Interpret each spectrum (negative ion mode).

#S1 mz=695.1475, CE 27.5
strong (>30%): 283.0249 285.0405 [C15H9O6-] 255.0299 651.1577 [C29H31O17- (CO2 lost)]
medium (5-30%): 489.1042 [C23H21O12-] 284.0323 [C15H8O6-•] 227.0352 [C13H7O4-] 446.0856 447.0941 [C21H19O11-] 183.0452 [C12H7O2-]
weak (<5%): 256.0354
Call: Likely formula C30H32O19 ([M-H]-, ion C30H31O19-). Class: Flavonoids. Estimated probability 0.99.
Ranked candidates for C30H32O19 [M-H]-: Kaempferol 3-(6''-malonylglucoside)-7-glucoside, O=C(O)CC(=O)OCC1OC(Oc2c(-c3ccc(O)cc3)oc3cc(OC4OC(CO)C(O)C(O)C4O)cc(O)c3c2=O)C(O)C(O)C1O 0.30; O=C(O)CC(=O)OCC1OC(Oc2cc(O)c3c(=O)c(OC4OC(CO)C(O)C(O)C4O)c(-c4ccc(O)cc4)oc3c2)C(O)C(O)C1O (in silico) 0.04; not listed 0.66

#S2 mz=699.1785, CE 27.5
strong (>30%): 195.0513 [C6H11O7-] 75.0087 [C2H3O3-]
medium (5-30%): 357.0834 [C15H17O10-] 129.0194 [C5H5O4-] 159.0300 [C6H7O5-] 99.0089 [C4H3O3-] 135.0455 [C8H7O2-] 163.0401 [C9H7O3-] 119.0502 [C8H7O-] 59.0138 [C2H3O2-]
weak (<5%): 71.0137 [C3H3O2-] 179.0353 [C9H7O4-] 87.0086 [C3H3O3-] 85.0297
Call: Formula only (level 4): C30H36O19, [M-H]-.

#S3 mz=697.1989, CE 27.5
strong (>30%): 191.0562 [C7H11O6-]
medium (5-30%): 353.0883 [C16H17O9-] 85.0295 [C4H5O2-]
Call: Ion formula probably C31H37O18-. Estimated probability 0.81.

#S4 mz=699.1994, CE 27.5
strong (>30%): 195.0511 [C6H11O7-]
medium (5-30%): 75.0087 [C2H3O3-] 129.0194 [C5H5O4-] 357.0826 [C15H17O10-] 135.0452 [C8H7O2-] 99.0088 [C4H3O3-] 159.0300 [C6H7O5-] 179.0350 [C9H7O4-] 59.0138 [C2H3O2-]
weak (<5%): 87.0086 71.0137
Call: C27H39O21- fits the precursor and fragments; [M-H]- of C27H40O21. Structure not assigned.

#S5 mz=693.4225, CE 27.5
strong (>30%): 59.0140 [C2H3O2-] 651.4135 [C36H59O10- (C2H2O lost)]
medium (5-30%): 71.0138 [C3H3O2-] 101.0245 [C4H5O3-] 85.0299 [C4H5O2-] 693.4165 [C38H61O11- precursor] 375.2893 113.0248 [C5H5O3-] 633.4026 [C36H57O9- (C2H4O2 lost)] 407.2797 [C24H39O5-] 161.0250 [C9H5O3-] 75.0088 [C2H3O3-]
weak (<5%): 73.0296 [C3H5O2-] 83.0136 307.8070 519.3339 57.0347 125.0247 636.0948
Call: Ion formula C38H61O11-; adduct and structure open. Estimated probability 0.95.

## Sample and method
Species named by the depositors: Alsophila spinulosa
Instrument: Q Exactive
Project: Reference metabolome of Alsophila spinulosa, several tissues, redundant spectra removed
